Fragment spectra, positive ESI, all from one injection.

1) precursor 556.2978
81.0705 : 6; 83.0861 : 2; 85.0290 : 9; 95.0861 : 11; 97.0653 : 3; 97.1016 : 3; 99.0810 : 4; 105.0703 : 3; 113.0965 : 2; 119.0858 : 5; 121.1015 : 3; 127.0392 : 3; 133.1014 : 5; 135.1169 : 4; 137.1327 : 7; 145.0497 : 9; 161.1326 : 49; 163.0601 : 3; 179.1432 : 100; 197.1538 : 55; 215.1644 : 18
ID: Ion C24H46NO13+, likely [M+NH4]+ of C24H42O13; structure open. Elutes at 4.7 min.
Fragment ions: 215.1644: C12H23O3+; 197.1538: C12H21O2+; 179.1432: C12H19O+; 161.1326: C12H17+; 145.0497: C6H9O4+; 137.1327: C10H17+; 133.1014: C10H13+; 119.0858: C9H11+; 95.0861: C7H11+; 85.0290: C4H5O2+; 81.0705: C6H9+

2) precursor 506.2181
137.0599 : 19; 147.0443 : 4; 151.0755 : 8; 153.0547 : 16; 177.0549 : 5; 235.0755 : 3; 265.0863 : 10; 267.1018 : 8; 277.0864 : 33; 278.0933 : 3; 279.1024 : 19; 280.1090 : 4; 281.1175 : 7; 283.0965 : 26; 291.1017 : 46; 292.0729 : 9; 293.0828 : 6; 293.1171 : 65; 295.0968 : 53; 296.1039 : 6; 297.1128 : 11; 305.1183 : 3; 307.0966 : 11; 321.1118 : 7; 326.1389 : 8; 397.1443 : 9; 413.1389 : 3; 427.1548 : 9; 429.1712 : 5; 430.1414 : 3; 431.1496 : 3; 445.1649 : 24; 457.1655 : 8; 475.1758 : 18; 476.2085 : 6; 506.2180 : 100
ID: Ion C29H32NO7+, likely [M+H]+ of C29H31NO7; structure open. Elutes at 4.6 min.
Fragment ions: 506.2180: precursor; 476.2085: C28H30NO6+ (CH2O lost); 475.1758: C28H27O7+ (CH5N lost); 457.1655: C28H25O6+ (CH7NO lost); 445.1649: C27H25O6+ (C2H7NO lost); 431.1496: C26H23O6+ (C3H9NO lost); 429.1712: C27H25O5+ (C2H7NO2 lost); 427.1548: C27H23O5+ (C2H9NO2 lost); 413.1389: C26H21O5+ (C3H11NO2 lost); 397.1443: C26H21O4+ (C3H11NO3 lost); 326.1389: C19H20NO4+ (C10H12O3 lost); 321.1118: C20H17O4+ (C9H15NO3 lost); 307.0966: C19H15O4+ (C10H17NO3 lost); 305.1183: C20H17O3+; 297.1128: C18H17O4+; 295.0968: C18H15O4+; 293.1171: C19H17O3+; 293.0828: C18H13O4+; 292.0729: C18H12O4+•; 291.1017: C19H15O3+; 283.0965: C17H15O4+; 281.1175: C18H17O3+; 279.1024: C18H15O3+; 277.0864: C18H13O3+; 267.1018: C17H15O3+; 265.0863: C17H13O3+; 235.0755: C16H11O2+; 177.0549: C10H9O3+; 153.0547: C8H9O3+; 151.0755: C9H11O2+; 147.0443: C9H7O2+; 137.0599: C8H9O2+

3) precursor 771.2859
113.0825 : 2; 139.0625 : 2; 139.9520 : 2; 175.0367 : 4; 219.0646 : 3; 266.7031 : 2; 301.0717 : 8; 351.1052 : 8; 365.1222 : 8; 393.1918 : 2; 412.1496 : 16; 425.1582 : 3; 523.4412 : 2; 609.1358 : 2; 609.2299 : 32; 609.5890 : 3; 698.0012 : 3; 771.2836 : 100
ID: Ion C37H48NaO16+, likely [M+Na]+ of C37H48O16; structure open. Elutes at 4.7 min.
Fragment ions: 771.2836: precursor; 609.2299: C31H38NaO11+ (C6H10O5 lost); 412.1496: C21H25NaO7+•; 393.1918: C21H29O7+; 351.1052: C15H20NaO8+; 301.0717: C16H13O6+; 219.0646: C12H11O4+; 175.0367: C8H8NaO3+
Chance of each structure for C37H48O16 [M+Na]+: COc1cc(C(O)C(CO)Oc2c(OC)cc(C3Oc4c(OC)cc(CCCO)cc4C3CO)cc2OC)ccc1OC1OC(CO)C(O)C(O)C1O (in silico): 0.13; COc1cc(CC2COC(c3cc(OC)c(OC(CO)C(O)c4ccc(OC5OC(CO)C(O)C(O)C5O)c(OC)c4)c(OC)c3)C2CO)ccc1O (in silico): 0.07; not listed: 0.80

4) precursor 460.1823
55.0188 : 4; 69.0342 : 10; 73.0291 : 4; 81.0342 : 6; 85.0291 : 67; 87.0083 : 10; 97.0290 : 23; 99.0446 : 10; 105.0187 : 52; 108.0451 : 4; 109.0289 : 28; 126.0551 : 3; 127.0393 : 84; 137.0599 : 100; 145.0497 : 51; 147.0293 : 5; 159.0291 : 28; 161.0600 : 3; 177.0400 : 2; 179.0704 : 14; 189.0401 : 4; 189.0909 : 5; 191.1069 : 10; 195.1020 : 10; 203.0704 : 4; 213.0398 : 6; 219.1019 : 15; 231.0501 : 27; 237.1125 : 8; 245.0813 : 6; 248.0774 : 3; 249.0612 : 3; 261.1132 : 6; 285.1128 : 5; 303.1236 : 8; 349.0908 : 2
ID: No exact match. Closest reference: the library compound, Cc1cc(OC2OC(COC(=O)CC(=O)O)C(O)C(O)C2O)c(C(C)C)cc1O ([M+NH4]+ 432.1864), shifted by +27.9949 (+CO). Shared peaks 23, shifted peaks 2. Likely C20H26O11, observed as [M+NH4]+. The link is tentative. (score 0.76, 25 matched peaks). Elutes at 4.6 min.
Fragment ions: 231.0501: C9H11O7+; 219.1019: C13H15O3+; 213.0398: C9H9O6+; 191.1069: C12H15O2+; 189.0401: C7H9O6+; 159.0291: C6H7O5+; 147.0293: C5H7O5+; 145.0497: C6H9O4+; 127.0393: C6H7O3+; 126.0551: C6H8NO2+; 109.0289: C6H5O2+; 108.0451: C6H6NO+; 105.0187: C3H5O4+; 99.0446: C5H7O2+; 97.0290: C5H5O2+; 87.0083: C3H3O3+; 85.0291: C4H5O2+; 81.0342: C5H5O+; 73.0291: C3H5O2+; 69.0342: C4H5O+; 55.0188: C3H3O+

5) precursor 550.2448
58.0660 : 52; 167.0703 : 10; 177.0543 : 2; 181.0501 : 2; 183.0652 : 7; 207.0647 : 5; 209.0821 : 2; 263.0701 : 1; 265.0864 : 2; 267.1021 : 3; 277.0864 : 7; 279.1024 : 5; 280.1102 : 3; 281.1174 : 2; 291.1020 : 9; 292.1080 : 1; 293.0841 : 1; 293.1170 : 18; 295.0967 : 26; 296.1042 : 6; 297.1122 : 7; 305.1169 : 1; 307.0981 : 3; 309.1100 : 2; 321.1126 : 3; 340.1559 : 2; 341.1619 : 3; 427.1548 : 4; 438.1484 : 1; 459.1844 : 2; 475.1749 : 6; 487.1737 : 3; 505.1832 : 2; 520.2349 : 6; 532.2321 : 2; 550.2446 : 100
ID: Composition C31H36NO8+; not identified further. Elutes at 4.5 min.
Fragment ions: 550.2446: precursor; 520.2349: C30H34NO7+ (CH2O lost); 487.1737: C29H27O7+ (C2H9NO lost); 475.1749: C28H27O7+ (C3H9NO lost); 321.1126: C20H17O4+; 307.0981: C19H15O4+; 297.1122: C18H17O4+; 296.1042: C18H16O4+•; 295.0967: C18H15O4+; 293.1170: C19H17O3+; 291.1020: C19H15O3+; 281.1174: C18H17O3+; 279.1024: C18H15O3+; 277.0864: C18H13O3+; 267.1021: C17H15O3+; 207.0647: C11H11O4+; 183.0652: C9H11O4+; 181.0501: C9H9O4+; 167.0703: C9H11O3+; 58.0660: C3H8N+

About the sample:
Organism: Berberis aquifolium
Acquired on: Orbitrap Fusion
Material: leaf
Setting: botanical garden, adult live plants
Project: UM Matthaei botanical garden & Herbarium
